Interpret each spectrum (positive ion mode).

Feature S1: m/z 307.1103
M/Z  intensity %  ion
189.069  100  C7H13N2O2S+
307.111  74  C15H19N2O3S+ (precursor)
289.100  10  C15H17N2O2S+ (loss of H2O)
261.106  7  C14H17N2OS+ (loss of CH2O2)
91.054  4  C7H7+
143.064  4  C6H11N2S+
126.037  2
Assignment: Tentative composition C15H19N2O3S+. Elutes at 2.9 min.
Structure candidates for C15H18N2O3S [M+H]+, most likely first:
CC1(C)SC(CNC(=O)Cc2ccccc2)=NC1C(=O)O (in silico): 0.13
not listed: 0.87

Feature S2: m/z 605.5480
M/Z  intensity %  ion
605.550  100  C39H73O4+ (precursor)
95.085  30  C7H11+
109.101  23  C8H13+
265.253  18  C18H33O+
97.101  17  C7H13+
121.101  14  C9H13+
135.117  14  C10H15+
111.117  12  C8H15+
123.117  12  C9H15+
247.242  8  C18H31+
267.268  7  C18H35O+
149.132  7  C11H17+
137.133  6  C10H17+
151.148  4  C11H19+
93.070  4  C7H9+
107.085  3  C8H11+
163.148  3  C12H19+
133.086  3
Assignment: Composition C39H73O4+; not identified further. Likely class: Glycerolipids. Elutes at 3.0 min.

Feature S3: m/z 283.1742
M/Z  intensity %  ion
133.086  100  C6H13O3+ (piece *CCOCCOCCO)
177.112  20  C8H17O4+ (piece *CCOCCOCCOCCO)
283.175  17  C12H27O7+ (precursor)
239.149  7  C10H23O6+ (loss of C2H4O)
195.123  6  C8H19O5+ (piece *OCCOCCOCCOCCO)
151.096  3
Assignment: Best structure, with high confidence: Hexaethylene glycol, OCCOCCOCCOCCOCCOCCO (C12H26O7, [M+H]+). Likely class: Organooxygen compounds. Elutes at 3.1 min.
Structure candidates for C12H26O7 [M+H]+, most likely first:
Hexaethylene glycol, OCCOCCOCCOCCOCCOCCO: 0.96
not listed: 0.04

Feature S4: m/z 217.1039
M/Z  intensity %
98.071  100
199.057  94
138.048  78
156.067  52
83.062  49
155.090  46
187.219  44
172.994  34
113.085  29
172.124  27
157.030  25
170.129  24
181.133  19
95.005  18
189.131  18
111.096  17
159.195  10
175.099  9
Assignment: Unknown. Elutes at 3.2 min.

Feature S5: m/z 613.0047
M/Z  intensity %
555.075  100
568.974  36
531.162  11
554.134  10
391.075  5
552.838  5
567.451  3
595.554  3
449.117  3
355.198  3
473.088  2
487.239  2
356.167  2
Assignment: No confident match or formula. Elutes at 3.3 min.

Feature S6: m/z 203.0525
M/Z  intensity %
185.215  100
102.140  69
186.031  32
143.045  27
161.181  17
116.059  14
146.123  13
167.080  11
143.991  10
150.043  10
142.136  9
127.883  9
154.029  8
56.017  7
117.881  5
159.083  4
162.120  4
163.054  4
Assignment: No annotation. Elutes at 3.4 min.

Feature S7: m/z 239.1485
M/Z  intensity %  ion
133.086  100  C6H13O3+
239.149  21  C10H23O6+ (precursor)
177.112  12  C8H17O4+ (loss of C2H6O2)
151.096  9  C6H15O4+ (loss of C4H8O2)
195.123  8  C8H19O5+ (loss of C2H4O)
Assignment: [M+H]+ of C10H22O6: pentaethylene glycol, OCCOCCOCCOCCOCCO, or an isomer much like it. Elutes at 3.8 min.
Structure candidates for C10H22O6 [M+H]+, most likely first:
pentaethylene glycol, OCCOCCOCCOCCOCCO: 0.47
not listed: 0.53

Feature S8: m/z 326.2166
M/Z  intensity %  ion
133.086  100  C6H13O3+
177.112  21  C8H17O4+
140.144  8
233.035  5
99.091  5
236.163  4
153.070  4  C12H9+
156.138  4  C9H18NO+
131.070  4  C6H11O3+
98.096  4
155.155  4
309.189  4
268.122  4
194.087  3
193.084  3
175.095  3
252.133  3
123.117  3
Assignment: Ion C14H32NO7+, likely [M+NH4]+ of C14H28O7; structure open. Elutes at 4.1 min.
Structure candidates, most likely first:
21-Crown-7, C1COCCOCCOCCOCCOCCOCCO1 as [M+NH4]+: 0.50
C=COCCOCCOCCOCCOCCOCCO as [M+NH4]+: 0.14
2-methyl-1,3,6,9,12,15,18-heptaoxacycloicosane, CC1OCCOCCOCCOCCOCCOCCO1 as [M+NH4]+: 0.05
NCCOCCOCCOCCOCCOCCOCCO as [M+H]+: 0.04
not listed: 0.27

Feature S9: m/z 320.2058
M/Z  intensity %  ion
113.060  100  C6H9O2+
127.075  37  C7H11O2+
97.064  32  C6H9O+
99.044  19  C5H7O2+
101.060  17  C5H9O2+
123.080  13  C8H11O+
167.107  11  C10H15O2+
95.085  10  C7H11+
99.080  10  C6H11O+
125.096  8  C8H13O+
139.074  8  C8H11O2+
235.135  7
185.119  7
91.054  5  C7H7+
151.197  5
140.939  5
99.029  5
207.188  5
Assignment: Ion C15H30NO6+, likely [M+NH4]+ of C15H26O6; structure open. Elutes at 4.3 min.
Structure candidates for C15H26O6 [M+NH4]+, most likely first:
CC1(C)OCC(C2OC(C)(C)OC2C2COC(C)(C)O2)O1: 0.21
not listed: 0.79

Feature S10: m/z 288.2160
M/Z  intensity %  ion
288.217  100  C15H30NO4+ (precursor)
106.086  67  C4H12NO2+
229.143  44  C12H21O4+ (loss of C3H9N)
227.200  30  C14H27O2+ (loss of CH3NO2)
127.111  11  C8H15O+
144.101  6  C7H14NO2+
256.124  6
270.244  5
109.101  3  C8H13+
198.081  3
178.070  3
155.067  2
255.115  2
156.071  2
123.116  2
163.029  2
123.081  2
155.145  2
Assignment: Composition C15H30NO4+; not identified further. Elutes at 4.6 min.

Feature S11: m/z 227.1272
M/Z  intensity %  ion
227.128  100  C12H19O4+ (precursor)
167.107  93  C10H15O2+ (loss of C2H4O2)
209.117  46  C12H17O3+ (loss of H2O)
191.107  34  C12H15O2+ (loss of 2 H2O)
163.112  23  C11H15O+ (loss of CH2O2 + H2O)
181.122  23  C11H17O2+ (loss of CH2O2)
209.154  18
123.081  16  C8H11O+
113.060  16  C6H9O2+
149.096  15  C10H13O+ (loss of C2H6O3)
139.112  12  C9H15O+ (loss of C3H4O3)
121.101  12  C9H13+
169.086  10  C9H13O3+ (loss of C3H6O)
107.086  10  C8H11+
135.081  10  C9H11O+ (loss of C3H8O3)
135.117  8  C10H15+ (loss of C2H4O4)
191.143  7
173.097  7  C12H13O+ (loss of 3 H2O)
Assignment: Ion C12H19O4+, likely [M+H]+ of C12H18O4; structure open. Elutes at 4.8 min.

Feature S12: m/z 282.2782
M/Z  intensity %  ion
282.279  100  C18H36NO+ (precursor)
247.242  46  C18H31+ (loss of H2O + NH3)
97.101  41  C7H13+
265.252  40  C18H33O+ (loss of NH3)
135.117  28  C10H15+
149.132  25  C11H17+
114.091  25  C6H12NO+
111.117  23  C8H15+
95.085  21  C7H11+
128.107  20  C7H14NO+
109.101  20  C8H13+
250.178  19
121.101  19  C9H13+
163.148  15
100.075  15  C5H10NO+
125.096  14  C8H13O+
111.080  14  C7H11O+
142.123  12  C8H16NO+
Assignment: Lipid FA 18:1 amide (C18H35NO, [M+H]+), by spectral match. (fatty acid amide). Elutes at 5.1 min.

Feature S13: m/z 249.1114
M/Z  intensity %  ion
149.060  100  C9H9O2+
189.091  22  C12H13O2+ (loss of C2H4O2)
249.112  19  C14H17O4+ (precursor)
203.107  14  C13H15O2+ (loss of CH2O2)
175.075  14  C11H11O2+ (loss of C3H6O2)
221.117  11  C13H17O3+ (loss of CO)
175.112  8  C12H15O+ (loss of C2H2O3)
231.102  8  C14H15O3+ (loss of H2O)
121.028  7  C7H5O2+
99.044  4  C5H7O2+
205.086  3
179.107  3
Assignment: Composition C14H17O4+; not identified further. Elutes at 5.5 min.

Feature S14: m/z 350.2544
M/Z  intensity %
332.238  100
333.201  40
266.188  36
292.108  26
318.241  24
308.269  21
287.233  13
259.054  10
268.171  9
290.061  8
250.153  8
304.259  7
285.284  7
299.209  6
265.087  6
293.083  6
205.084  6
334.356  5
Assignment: Unassigned. Elutes at 6.0 min.

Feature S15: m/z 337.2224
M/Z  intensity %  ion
279.157  100  C14H21N3O3+•
263.162  80  C14H21N3O2+•
292.202  66  C16H26N3O2+ (loss of CH3NO)
221.115  57  C11H15N3O2+•
277.178  43  C15H23N3O2+•
319.188  41  C17H25N3O3+•
91.054  37  C7H7+
231.080  32
320.195  32
123.080  29  C8H11O+
149.059  27  C9H9O2+
123.042  27
279.194  26  C15H25N3O2+•
165.089  25  C8H11N3O+•
109.101  23  C8H13+
179.104  22  C9H13N3O+•
253.137  20
137.096  18  C9H13O+
Assignment: Formula C17H28N4O3 ([M+H]+), rings plus double bonds: 6. No structure assigned. Elutes at 6.0 min.

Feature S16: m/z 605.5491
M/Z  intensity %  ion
605.550  100  C39H73O4+ (precursor)
95.085  30  C7H11+
109.101  22  C8H13+
265.253  17  C18H33O+
97.101  16  C7H13+
121.101  15  C9H13+
135.117  14  C10H15+
123.117  11  C9H15+
111.117  9  C8H15+
149.132  8  C11H17+
247.242  7  C18H31+
267.269  7  C18H35O+
137.132  5  C10H17+
93.070  4  C7H9+
151.148  3  C11H19+
163.148  3  C12H19+
107.086  3  C8H11+
153.129  3
Assignment: Composition C39H73O4+; not identified further. Elutes at 6.1 min.

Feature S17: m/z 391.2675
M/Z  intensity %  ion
307.213  100  C16H27N4O2+ (loss of C5H8O)
289.202  39  C16H25N4O+
373.260  27  C21H33N4O2+ (loss of H2O)
391.271  14  C21H35N4O3+ (precursor)
223.156  10  C11H19N4O+
149.023  9  C8H5O3+
233.140  3
355.249  3
Assignment: Ion C21H35N4O3+, likely [M+H]+ of C21H34N4O3; structure open. Elutes at 6.3 min.
Structure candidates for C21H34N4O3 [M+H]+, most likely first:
CCCCC(=O)Nc1cc(NC(=O)CCCC)c(NC(=O)CCCC)cc1N (in silico): 0.13
CC(C)(C)C(=O)Nc1cc(NC(=O)C(C)(C)C)c(NC(=O)C(C)(C)C)cc1N (in silico): 0.05
not listed: 0.82

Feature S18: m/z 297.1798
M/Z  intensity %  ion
196.097  100  C10H14NO3+
253.191  58  C14H25N2O2+ (loss of CO2)
102.091  55  C5H12NO+
112.039  18  C5H6NO2+
140.143  16  C9H18N+
195.113  14  C10H15N2O2+
169.134  9  C9H17N2O+
123.117  8  C9H15+
152.107  7  C9H14NO+
151.123  7  C9H15N2+
279.231  5
255.114  5
280.264  5
224.200  5
279.195  4
223.131  3
95.085  3
239.128  3
Assignment: Composition C15H25N2O4+; not identified further. Elutes at 6.4 min.

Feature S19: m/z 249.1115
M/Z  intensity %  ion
149.060  100  C9H9O2+
175.075  30  C11H11O2+ (loss of C3H6O2)
203.107  23  C13H15O2+ (loss of CH2O2)
249.112  19  C14H17O4+ (precursor)
221.117  16  C13H17O3+ (loss of CO)
175.112  14  C12H15O+ (loss of C2H2O3)
189.091  11  C12H13O2+ (loss of C2H4O2)
231.102  8  C14H15O3+ (loss of H2O)
99.044  7  C5H7O2+
121.028  7  C7H5O2+
135.081  5  C9H11O+
147.081  2
Assignment: Composition C14H17O4+; not identified further. Elutes at 6.5 min.

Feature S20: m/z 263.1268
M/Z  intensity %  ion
149.060  100  C9H9O2+
189.091  24  C12H13O2+ (loss of C3H6O2)
263.128  13  C15H19O4+ (precursor)
217.122  13  C14H17O2+ (loss of CH2O2)
245.154  10
201.128  10  C14H17O+ (loss of CH2O3)
189.127  10  C13H17O+ (loss of C2H2O3)
177.091  8  C11H13O2+ (loss of C4H6O2)
235.133  7  C14H19O3+ (loss of CO)
121.028  7  C7H5O2+
113.060  6  C6H9O2+
175.112  5  C12H15O+ (loss of C3H4O3)
217.159  5
245.117  4  C15H17O3+ (loss of H2O)
135.080  3
203.107  3
227.143  3
179.107  3
Assignment: Composition C15H19O4+; not identified further. Elutes at 6.8 min.

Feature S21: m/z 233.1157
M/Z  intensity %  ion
233.117  100  C14H17O3+ (precursor)
149.060  53  C9H9O2+ (loss of C5H8O)
205.122  51  C13H17O2+ (loss of CO)
135.080  38  C9H11O+ (loss of C5H6O2)
191.107  31  C12H15O2+ (loss of C2H2O)
177.091  19  C11H13O2+ (loss of C3H4O)
187.112  16  C13H15O+ (loss of CH2O2)
215.143  11
159.080  10  C11H11O+ (loss of C3H6O2)
205.086  10  C12H13O3+ (loss of C2H4)
163.075  8  C10H11O2+ (loss of C4H6O)
107.049  6  C7H7O+
215.107  6  C14H15O2+ (loss of H2O)
161.096  5  C11H13O+ (loss of C3H4O2)
111.044  5  C6H7O2+
149.096  4  C10H13O+ (loss of C4H4O2)
175.112  4  C12H15O+ (loss of C2H2O2)
121.028  4  C7H5O2+
Assignment: Composition C14H17O3+; not identified further. Elutes at 7.9 min.

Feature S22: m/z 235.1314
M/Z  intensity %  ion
217.122  100  C14H17O2+ (loss of H2O)
235.133  66  C14H19O3+ (precursor)
179.070  39  C10H11O3+ (loss of C4H8)
189.127  34  C13H17O+ (loss of CH2O2)
149.060  23  C9H9O2+ (loss of C5H10O)
151.075  18  C9H11O2+ (loss of C5H8O)
135.080  15  C9H11O+
163.112  9  C11H15O+ (loss of C3H4O2)
95.049  9  C6H7O+
113.060  9  C6H9O2+
128.954  8
189.091  8  C12H13O2+ (loss of C2H6O)
149.096  7  C10H13O+ (loss of C4H6O2)
161.096  7  C11H13O+ (loss of C3H6O2)
179.107  7  C11H15O2+ (loss of C3H4O)
175.112  6  C12H15O+ (loss of C2H4O2)
165.091  6  C10H13O2+ (loss of C4H6O)
123.080  6  C8H11O+
Assignment: Ion C14H19O3+, likely [M+H]+ of C14H18O3; structure open. Elutes at 8.2 min.
Structure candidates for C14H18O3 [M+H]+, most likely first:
CCOc1ccc(C2(C(=O)O)CC2(C)C)cc1: 0.06
3-(4-ethoxyphenyl)-4-methylpent-2-enoic acid, CCOc1ccc(C(=CC(=O)O)C(C)C)cc1: 0.04
not listed: 0.90

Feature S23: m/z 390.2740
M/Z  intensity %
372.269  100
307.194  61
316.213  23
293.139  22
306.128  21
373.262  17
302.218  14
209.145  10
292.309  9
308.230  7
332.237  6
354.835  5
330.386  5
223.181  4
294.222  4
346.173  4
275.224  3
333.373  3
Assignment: Not annotated. Elutes at 8.6 min.

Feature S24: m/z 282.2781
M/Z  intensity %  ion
282.279  100  C18H36NO+ (precursor)
97.101  54  C7H13+
247.242  45  C18H31+ (loss of H2O + NH3)
135.117  43  C10H15+
114.091  35  C6H12NO+
95.085  34  C7H11+
111.117  32  C8H15+
149.133  32  C11H17+
265.252  29  C18H33O+ (loss of NH3)
121.101  29  C9H13+
109.101  28  C8H13+
100.075  24  C5H10NO+
128.107  23  C7H14NO+
111.080  23  C7H11O+
125.096  21  C8H13O+
163.148  18
107.085  18  C8H11+
97.065  16  C6H9O+
Assignment: [M+H]+ of FA 18:1 amide, C18H35NO; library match, given at the level the spectrum supports. Class: fatty acid amide. Elutes at 8.9 min.

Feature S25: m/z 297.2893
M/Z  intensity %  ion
297.290  100  C18H37N2O+ (precursor)
140.144  46  C9H18N+
99.091  46  C5H11N2+
123.117  9  C9H15+
155.155  9  C9H19N2+
224.201  5  C14H26NO+ (loss of C4H11N)
98.096  4  C6H12N+
183.149  3  C10H19N2O+
279.232  2
158.154  2  C9H20NO+
169.134  2  C9H17N2O+
112.076  2
105.033  1
175.076  1
222.221  1
133.065  1
Assignment: Ion C18H37N2O+, likely [M+H]+ of C18H36N2O; structure open. Elutes at 9.2 min.
Structure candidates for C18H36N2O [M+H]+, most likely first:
N-(2,2,6,6-tetramethylpiperidin-4-yl)nonanamide, CCCCCCCCC(=O)NC1CC(C)(C)NC(C)(C)C1: 0.16
CC1(C)CC(OC2CC(C)(C)NC(C)(C)C2)CC(C)(C)N1: 0.14
CC1(C)CCCC(C)(C)N1N1C(C)(C)CC(O)CC1(C)C: 0.10
not listed: 0.60

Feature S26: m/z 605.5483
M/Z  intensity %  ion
605.550  100  C39H73O4+ (precursor)
95.085  51  C7H11+
109.101  38  C8H13+
121.101  26  C9H13+
97.101  26  C7H13+
135.117  23  C10H15+
123.117  22  C9H15+
265.252  18  C18H33O+
111.117  18  C8H15+
195.036  14
149.132  11  C11H17+
247.241  10  C18H31+
137.133  10  C10H17+
163.149  7  C12H19+
267.268  7  C18H35O+
93.070  6  C7H9+
151.148  6  C11H19+
165.164  6  C12H21+
Assignment: Ion C39H73O4+, likely [M+H-H2O]+ of C39H74O5; structure open. Likely class: Glycerolipids. Elutes at 9.5 min.

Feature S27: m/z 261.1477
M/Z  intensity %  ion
215.143  100  C15H19O+ (loss of CH2O2)
243.138  89  C16H19O2+ (loss of H2O)
261.148  79  C16H21O3+ (precursor)
201.127  18  C14H17O+ (loss of C2H4O2)
187.112  17  C13H15O+ (loss of C3H6O2)
233.154  12  C15H21O2+ (loss of CO)
205.086  12  C12H13O3+ (loss of C4H8)
139.075  11
149.060  9  C9H9O2+
173.096  7  C12H13O+ (loss of C4H8O2)
135.081  5  C9H11O+
159.080  5  C11H11O+
219.101  5  C13H15O3+ (loss of C3H6)
175.112  5  C12H15O+ (loss of C4H6O2)
93.069  4  C7H9+
189.091  4  C12H13O2+ (loss of C4H8O)
161.096  4  C11H13O+
191.107  3  C12H15O2+ (loss of C4H6O)
Assignment: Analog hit: parthenolide | C=C1C(=O)OC2C1CCC(C)=CCCC1(C)OC21 | [M+H-H2O]+ | delta +30.0106 | +CH2O. That gives C16H21O3+. The formula is firmer than the structure. Elutes at 9.6 min.

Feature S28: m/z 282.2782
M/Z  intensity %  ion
282.279  100  C18H36NO+ (precursor)
247.242  45  C18H31+ (loss of H2O + NH3)
265.252  32  C18H33O+ (loss of NH3)
97.101  22  C7H13+
135.117  20  C10H15+
149.132  18  C11H17+
114.091  15  C6H12NO+
111.117  14  C8H15+
109.101  14  C8H13+
95.085  14  C7H11+
121.101  14  C9H13+
128.107  13  C7H14NO+
163.148  11
100.075  10  C5H10NO+
142.123  9  C8H16NO+
125.096  8  C8H13O+
123.117  8  C9H15+
111.080  8  C7H11O+
Assignment: Lipid FA 18:1 amide (C18H35NO, [M+H]+), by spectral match. Elutes at 9.9 min.

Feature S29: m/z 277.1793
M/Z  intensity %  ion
221.117  100  C13H17O3+ (loss of C4H8)
277.179  39  C17H25O3+ (precursor)
165.055  23  C9H9O3+
193.122  9  C12H17O2+ (loss of C5H8O)
149.060  5  C9H9O2+
155.107  4  C9H15O2+
137.060  4
191.107  3
193.050  3
109.101  3
175.112  3
127.112  3
135.080  2
165.091  2
Assignment: Composition C17H25O3+; not identified further. Elutes at 9.9 min.

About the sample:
Species: Homo sapiens
Instrument: LTQ Orbitrap Velos
Method: lipidomics, positive mode
Treatment: MERS-CoV delta4b mutant infection
Material: Calu-3 2B4 cells
Time: 0 hours
Project: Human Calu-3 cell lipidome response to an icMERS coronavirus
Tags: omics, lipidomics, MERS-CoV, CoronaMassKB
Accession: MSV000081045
